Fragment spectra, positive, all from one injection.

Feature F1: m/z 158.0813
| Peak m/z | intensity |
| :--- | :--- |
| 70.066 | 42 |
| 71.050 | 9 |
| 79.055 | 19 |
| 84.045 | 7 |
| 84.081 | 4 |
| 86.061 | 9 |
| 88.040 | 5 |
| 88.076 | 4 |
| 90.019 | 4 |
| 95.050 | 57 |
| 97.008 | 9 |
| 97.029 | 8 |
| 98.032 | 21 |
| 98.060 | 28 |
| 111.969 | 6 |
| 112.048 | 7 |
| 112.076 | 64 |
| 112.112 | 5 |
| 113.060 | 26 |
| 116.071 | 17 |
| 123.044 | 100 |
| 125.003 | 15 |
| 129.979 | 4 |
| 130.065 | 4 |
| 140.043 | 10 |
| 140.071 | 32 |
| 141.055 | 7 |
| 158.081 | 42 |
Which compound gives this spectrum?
Ion formula C7H12NO3+; adduct and structure open. (p = 0.99). Retention 6.8 min.
Peak formulas, by exact mass: 70.066 = C4H8N+; 71.050 = C4H7O+; 79.055 = C6H7+; 84.045 = C4H6NO+; 86.061 = C4H8NO+; 88.040 = C3H6NO2+; 95.050 = C6H7O+; 97.029 = C5H5O2+; 98.060 = C5H8NO+; 112.076 = C6H10NO+; 113.060 = C6H9O2+; 116.071 = C5H10NO2+; 123.044 = C7H7O2+; 140.071 = C7H10NO2+; 141.055 = C7H9O3+; 158.081 = precursor

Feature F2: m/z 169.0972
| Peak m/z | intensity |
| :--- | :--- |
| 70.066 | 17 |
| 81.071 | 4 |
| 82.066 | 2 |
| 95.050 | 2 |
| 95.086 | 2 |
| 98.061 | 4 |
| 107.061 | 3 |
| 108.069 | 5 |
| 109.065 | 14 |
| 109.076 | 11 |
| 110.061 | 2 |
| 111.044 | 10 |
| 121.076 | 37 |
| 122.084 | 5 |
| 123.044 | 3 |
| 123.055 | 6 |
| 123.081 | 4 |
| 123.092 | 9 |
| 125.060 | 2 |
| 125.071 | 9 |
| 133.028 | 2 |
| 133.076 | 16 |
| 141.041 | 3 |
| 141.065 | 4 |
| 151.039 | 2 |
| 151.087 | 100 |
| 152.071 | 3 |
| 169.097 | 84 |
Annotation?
Ion formula C8H13N2O2+; adduct and structure open. Likely class: Diazines. (p = 1.00). Retention 6.9 min.
Peak formulas, by exact mass: 70.066 = C4H8N+; 98.061 = C5H8NO+; 109.065 = C7H9O+; 109.076 = C6H9N2+; 111.044 = C6H7O2+; 121.076 = C7H9N2+; 123.055 = C6H7N2O+; 123.092 = C7H11N2+; 125.071 = C6H9N2O+; 133.076 = C8H9N2+; 151.087 = C8H11N2O+; 169.097 = precursor

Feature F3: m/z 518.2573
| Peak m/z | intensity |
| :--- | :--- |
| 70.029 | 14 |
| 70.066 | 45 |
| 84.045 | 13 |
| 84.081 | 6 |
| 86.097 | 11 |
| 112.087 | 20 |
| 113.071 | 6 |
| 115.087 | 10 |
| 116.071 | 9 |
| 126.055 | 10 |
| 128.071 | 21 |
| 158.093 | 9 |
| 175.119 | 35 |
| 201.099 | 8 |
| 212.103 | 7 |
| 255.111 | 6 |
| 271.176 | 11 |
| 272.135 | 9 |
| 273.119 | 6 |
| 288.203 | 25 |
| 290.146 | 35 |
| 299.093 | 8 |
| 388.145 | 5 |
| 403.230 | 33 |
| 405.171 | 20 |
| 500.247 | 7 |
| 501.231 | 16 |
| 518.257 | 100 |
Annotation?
C20H36N7O9+; most likely C20H35N7O9 as [M+H]+. No structure assigned. Likely class: Polypeptides. (p = 0.98). Retention 6.8 min.
Peak formulas, by exact mass: 70.029 = C3H4NO+; 70.066 = C4H8N+; 84.045 = C4H6NO+; 84.081 = C5H10N+; 86.097 = C5H12N+; 112.087 = C5H10N3+; 113.071 = C5H9N2O+; 115.087 = C5H11N2O+; 116.071 = C5H10NO2+; 126.055 = C6H8NO2+; 128.071 = C6H10NO2+; 158.093 = C6H12N3O2+; 175.119 = C6H15N4O2+; 201.099 = C7H13N4O3+; 212.103 = C9H14N3O3+; 255.111 = C12H17NO5+•; 271.176 = C10H21N7O2+•; 272.135 = C9H22NO8+; 288.203 = C12H26N5O3+; 290.146 = C10H20N5O5+; 403.230 = C16H31N6O6+; 500.247 = C20H34N7O8+; 501.231 = C20H33N6O9+; 518.257 = precursor

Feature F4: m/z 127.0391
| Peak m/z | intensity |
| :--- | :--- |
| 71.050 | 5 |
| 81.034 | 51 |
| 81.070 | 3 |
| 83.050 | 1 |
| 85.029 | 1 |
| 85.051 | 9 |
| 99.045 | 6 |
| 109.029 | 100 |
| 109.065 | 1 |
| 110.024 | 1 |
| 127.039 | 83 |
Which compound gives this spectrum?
Ion formula C6H7O3+; adduct and structure open. (p = 1.00). Retention 6.9 min.
Peak formulas, by exact mass: 71.050 = C4H7O+; 81.034 = C5H5O+; 99.045 = C5H7O2+; 109.029 = C6H5O2+; 127.039 = precursor

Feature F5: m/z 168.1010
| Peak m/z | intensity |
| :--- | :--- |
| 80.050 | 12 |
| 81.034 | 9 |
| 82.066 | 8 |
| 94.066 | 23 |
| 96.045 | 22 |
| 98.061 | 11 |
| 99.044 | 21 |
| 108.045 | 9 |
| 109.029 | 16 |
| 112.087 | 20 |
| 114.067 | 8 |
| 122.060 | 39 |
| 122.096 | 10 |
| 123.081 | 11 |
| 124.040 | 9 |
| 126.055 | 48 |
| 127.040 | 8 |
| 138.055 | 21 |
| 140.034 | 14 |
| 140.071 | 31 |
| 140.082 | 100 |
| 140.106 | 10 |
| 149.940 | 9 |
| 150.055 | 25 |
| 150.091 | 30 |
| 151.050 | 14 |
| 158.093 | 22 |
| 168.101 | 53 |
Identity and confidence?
Ion formula C9H14NO2+; adduct and structure open. (p = 0.99). Retention 6.9 min.
Peak formulas, by exact mass: 80.050 = C5H6N+; 81.034 = C5H5O+; 82.066 = C5H8N+; 94.066 = C6H8N+; 96.045 = C5H6NO+; 98.061 = C5H8NO+; 99.044 = C5H7O2+; 108.045 = C6H6NO+; 109.029 = C6H5O2+; 122.060 = C7H8NO+; 122.096 = C8H12N+; 123.081 = C8H11O+; 124.040 = C6H6NO2+; 126.055 = C6H8NO2+; 138.055 = C7H8NO2+; 140.071 = C7H10NO2+; 150.091 = C9H12NO+; 168.101 = precursor

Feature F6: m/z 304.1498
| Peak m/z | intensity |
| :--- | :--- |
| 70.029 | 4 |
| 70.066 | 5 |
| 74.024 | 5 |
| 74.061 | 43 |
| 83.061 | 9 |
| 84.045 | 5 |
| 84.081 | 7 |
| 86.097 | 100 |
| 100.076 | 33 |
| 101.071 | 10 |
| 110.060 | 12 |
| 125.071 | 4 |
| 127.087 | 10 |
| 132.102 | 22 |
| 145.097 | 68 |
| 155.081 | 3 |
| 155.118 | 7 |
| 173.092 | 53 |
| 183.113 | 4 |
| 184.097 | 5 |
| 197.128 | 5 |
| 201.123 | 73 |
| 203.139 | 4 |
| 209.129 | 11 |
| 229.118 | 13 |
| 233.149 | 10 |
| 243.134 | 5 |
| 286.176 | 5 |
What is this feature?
C12H22N3O6+; most likely C12H21N3O6 as [M+H]+. No structure assigned. (p = 0.95). Retention 6.8 min.
Peak formulas, by exact mass: 70.029 = C3H4NO+; 70.066 = C4H8N+; 74.024 = C2H4NO2+; 74.061 = C3H8NO+; 83.061 = C4H7N2+; 84.045 = C4H6NO+; 84.081 = C5H10N+; 86.097 = C5H12N+; 100.076 = C5H10NO+; 101.071 = C4H9N2O+; 110.060 = C6H8NO+; 125.071 = C6H9N2O+; 127.087 = C6H11N2O+; 132.102 = C6H14NO2+; 145.097 = C6H13N2O2+; 155.118 = C8H15N2O+; 173.092 = C7H13N2O3+; 183.113 = C9H15N2O2+; 184.097 = C9H14NO3+; 197.128 = C10H17N2O2+; 201.123 = C9H17N2O3+; 203.139 = C9H19N2O3+; 209.129 = C11H17N2O2+; 229.118 = C10H17N2O4+; 233.149 = C10H21N2O4+; 243.134 = C11H19N2O4+

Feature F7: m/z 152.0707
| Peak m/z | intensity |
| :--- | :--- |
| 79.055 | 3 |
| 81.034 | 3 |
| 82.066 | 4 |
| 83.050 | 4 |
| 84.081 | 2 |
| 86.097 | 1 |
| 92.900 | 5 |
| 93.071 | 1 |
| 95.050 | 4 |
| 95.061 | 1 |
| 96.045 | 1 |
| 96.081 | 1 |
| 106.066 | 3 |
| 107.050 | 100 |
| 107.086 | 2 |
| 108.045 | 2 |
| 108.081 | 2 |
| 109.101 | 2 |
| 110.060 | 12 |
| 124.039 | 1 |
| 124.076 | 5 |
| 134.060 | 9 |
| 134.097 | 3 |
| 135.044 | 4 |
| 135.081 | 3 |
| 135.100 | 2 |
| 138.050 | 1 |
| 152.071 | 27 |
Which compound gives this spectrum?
Ion formula C8H10NO2+; adduct and structure open. (p = 1.00). Retention 7.0 min.
Peak formulas, by exact mass: 82.066 = C5H8N+; 83.050 = C5H7O+; 107.050 = C7H7O+; 110.060 = C6H8NO+; 124.076 = C7H10NO+; 134.060 = C8H8NO+; 152.071 = precursor

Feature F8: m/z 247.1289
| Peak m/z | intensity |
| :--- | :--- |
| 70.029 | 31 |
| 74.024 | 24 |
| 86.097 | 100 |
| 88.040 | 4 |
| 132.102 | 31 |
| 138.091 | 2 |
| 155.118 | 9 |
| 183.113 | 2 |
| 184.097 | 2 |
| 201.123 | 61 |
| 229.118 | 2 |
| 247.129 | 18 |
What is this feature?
C10H19N2O5+; most likely C10H18N2O5 as [M+H]+. No structure assigned. (p = 0.99). Retention 6.9 min.
Possible structures for C10H18N2O5 [M+H]+ (probability): beta-Aspartylleucine, CC(C)CC(NC(=O)CC(N)C(=O)O)C(=O)O 0.37; Asp-Ile, CCC(C)C(NC(=O)C(N)CC(=O)O)C(=O)O 0.03; other 0.60
Peak formulas, by exact mass: 70.029 = C3H4NO+; 74.024 = C2H4NO2+; 86.097 = C5H12N+; 132.102 = C6H14NO2+; 155.118 = C8H15N2O+; 201.123 = C9H17N2O3+; 247.129 = precursor

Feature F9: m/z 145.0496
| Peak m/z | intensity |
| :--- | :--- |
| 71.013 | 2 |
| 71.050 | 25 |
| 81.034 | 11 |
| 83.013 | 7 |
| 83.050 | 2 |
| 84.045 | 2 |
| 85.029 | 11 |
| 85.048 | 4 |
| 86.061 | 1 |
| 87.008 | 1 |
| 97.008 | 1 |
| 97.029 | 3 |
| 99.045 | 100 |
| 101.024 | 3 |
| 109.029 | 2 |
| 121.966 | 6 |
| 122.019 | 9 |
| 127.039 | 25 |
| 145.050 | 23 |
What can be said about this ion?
Ion formula C6H9O4+; adduct and structure open. (p = 1.00). Retention 6.8 min.
Peak formulas, by exact mass: 71.050 = C4H7O+; 81.034 = C5H5O+; 83.013 = C4H3O2+; 85.029 = C4H5O2+; 99.045 = C5H7O2+; 127.039 = C6H7O3+; 145.050 = precursor

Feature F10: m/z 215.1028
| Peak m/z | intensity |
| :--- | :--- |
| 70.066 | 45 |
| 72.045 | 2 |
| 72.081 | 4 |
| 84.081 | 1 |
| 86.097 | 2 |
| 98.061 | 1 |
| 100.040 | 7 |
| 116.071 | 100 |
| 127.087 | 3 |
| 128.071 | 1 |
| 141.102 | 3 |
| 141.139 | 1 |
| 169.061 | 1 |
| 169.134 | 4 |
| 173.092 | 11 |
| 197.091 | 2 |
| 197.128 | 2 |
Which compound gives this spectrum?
Ion formula C9H15N2O4+; adduct and structure open. Likely class: Carboxylic acids and derivatives. (p = 1.00). Retention 6.9 min.
Peak formulas, by exact mass: 70.066 = C4H8N+; 72.081 = C4H10N+; 100.040 = C4H6NO2+; 116.071 = C5H10NO2+; 173.092 = C7H13N2O3+

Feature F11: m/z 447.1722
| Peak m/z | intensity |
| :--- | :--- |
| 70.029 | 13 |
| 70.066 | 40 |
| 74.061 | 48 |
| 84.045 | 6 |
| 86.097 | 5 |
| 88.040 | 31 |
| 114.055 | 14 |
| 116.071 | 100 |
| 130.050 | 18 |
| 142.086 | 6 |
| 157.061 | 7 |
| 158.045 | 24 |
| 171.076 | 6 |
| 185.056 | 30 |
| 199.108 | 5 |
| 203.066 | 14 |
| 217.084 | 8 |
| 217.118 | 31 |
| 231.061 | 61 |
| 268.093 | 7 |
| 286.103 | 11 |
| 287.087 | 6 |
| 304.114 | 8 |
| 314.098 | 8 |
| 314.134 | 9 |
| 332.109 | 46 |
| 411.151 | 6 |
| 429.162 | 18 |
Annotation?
C17H27N4O10+; most likely C17H26N4O10 as [M+H]+. No structure assigned. Likely class: Polypeptides. (p = 1.00). Retention 6.6 min.
Possible structures for C17H26N4O10 [M+H]+ (probability): CC(O)C(NC(=O)C(CC(=O)O)NC(=O)C(N)CC(=O)O)C(=O)N1CCCC1C(=O)O (in silico) 0.16; other 0.84
Peak formulas, by exact mass: 70.029 = C3H4NO+; 70.066 = C4H8N+; 74.061 = C3H8NO+; 84.045 = C4H6NO+; 86.097 = C5H12N+; 88.040 = C3H6NO2+; 114.055 = C5H8NO2+; 116.071 = C5H10NO2+; 130.050 = C5H8NO3+; 142.086 = C7H12NO2+; 157.061 = C6H9N2O3+; 158.045 = C6H8NO4+; 171.076 = C7H11N2O3+; 185.056 = C7H9N2O4+; 199.108 = C9H15N2O3+; 203.066 = C7H11N2O5+; 217.118 = C9H17N2O4+; 231.061 = C8H11N2O6+; 268.093 = C11H14N3O5+; 286.103 = C11H16N3O6+; 287.087 = C11H15N2O7+; 304.114 = C11H18N3O7+; 314.134 = C13H20N3O6+; 332.109 = C12H18N3O8+; 411.151 = C17H23N4O8+; 429.162 = C17H25N4O9+

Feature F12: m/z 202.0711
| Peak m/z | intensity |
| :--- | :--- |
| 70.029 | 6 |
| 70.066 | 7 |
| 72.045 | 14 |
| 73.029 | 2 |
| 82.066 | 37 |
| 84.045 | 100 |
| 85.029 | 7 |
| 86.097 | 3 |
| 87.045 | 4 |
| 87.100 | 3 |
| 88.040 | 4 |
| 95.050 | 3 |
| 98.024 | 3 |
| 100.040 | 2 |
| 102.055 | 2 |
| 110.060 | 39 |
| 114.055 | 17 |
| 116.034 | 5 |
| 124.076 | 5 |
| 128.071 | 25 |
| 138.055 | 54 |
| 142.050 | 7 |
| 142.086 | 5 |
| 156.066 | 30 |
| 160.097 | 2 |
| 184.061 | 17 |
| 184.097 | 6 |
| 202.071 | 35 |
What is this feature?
Ion formula C8H12NO5+; adduct and structure open. Likely class: Carboxylic acids and derivatives. (p = 0.99). Retention 7.0 min.
Possible structures for C8H13NO6 [M+H-H2O]+ (probability): 2-(1-carboxyethylamino)pentanedioic acid, CC(NC(CCC(=O)O)C(=O)O)C(=O)O 0.18; other 0.82
Peak formulas, by exact mass: 70.029 = C3H4NO+; 70.066 = C4H8N+; 72.045 = C3H6NO+; 82.066 = C5H8N+; 84.045 = C4H6NO+; 85.029 = C4H5O2+; 87.045 = C4H7O2+; 110.060 = C6H8NO+; 114.055 = C5H8NO2+; 116.034 = C4H6NO3+; 124.076 = C7H10NO+; 128.071 = C6H10NO2+; 138.055 = C7H8NO2+; 142.050 = C6H8NO3+; 156.066 = C7H10NO3+; 184.061 = C8H10NO4+; 202.071 = precursor

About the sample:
Organism or sample type: Streptomyces pratensis
Instrument: Q Exactive
This injection: genotype: wild type; medium: SY; extract: PBS
Title: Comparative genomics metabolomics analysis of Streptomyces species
